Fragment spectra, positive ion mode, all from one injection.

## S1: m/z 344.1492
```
58.066 [2]
69.935 [1]
89.060 [2]
133.086 [2]
198.091 [13] (C13H12NO+)
216.959 [1]
232.928 [5]
240.102 [23] (C15H14NO2+)
241.105 [2]
254.118 [5] (C16H16NO2+ (loss of C3H6O3))
266.081 [58] (C16H12NO3+ (loss of C3H10O2))
267.084 [9]
298.107 [96] (C17H16NO4+ (loss of C2H6O))
299.110 [20]
312.122 [68] (C18H18NO4+ (loss of CH4O))
313.126 [15]
344.150 [100] (C19H22NO5+ precursor)
```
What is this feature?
Ion C19H22NO5+, likely [M+H]+ of C19H21NO5; structure open. (p = 0.92). Elutes at 2.6 min.

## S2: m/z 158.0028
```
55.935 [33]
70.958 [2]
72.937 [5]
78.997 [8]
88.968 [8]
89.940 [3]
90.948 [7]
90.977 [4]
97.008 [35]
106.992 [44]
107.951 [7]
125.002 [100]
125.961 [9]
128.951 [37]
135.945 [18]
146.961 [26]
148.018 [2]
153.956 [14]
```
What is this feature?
Not annotated. Elutes at 2.6 min.

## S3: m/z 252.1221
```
57.071 [6] (C4H9+)
60.013 [5]
80.948 [6]
82.909 [5]
93.070 [7] (C7H9+)
104.107 [40] (C5H14NO+)
112.988 [5] (C4HO4+)
174.091 [8] (C11H12NO+ (loss of C2H6O3))
176.107 [70] (C11H14NO+ (loss of C2H4O3))
178.086 [46] (C10H12NO2+ (loss of C3H6O2))
208.133 [13] (C12H18NO2+ (loss of CO2))
231.898 [6]
252.123 [100] (C13H18NO4+ precursor)
```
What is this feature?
The ion is C13H18NO4+. (p = 0.98). Elutes at 2.7 min.

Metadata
Species: Mus musculus
Instrument: Q Exactive
Preparation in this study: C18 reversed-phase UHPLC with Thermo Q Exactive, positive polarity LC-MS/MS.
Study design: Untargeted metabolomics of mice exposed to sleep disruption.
Strain: C57BL/6N
Method: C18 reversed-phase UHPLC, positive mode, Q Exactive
Material: standard mix
Run type: standard
Study: ONR MouseStudy
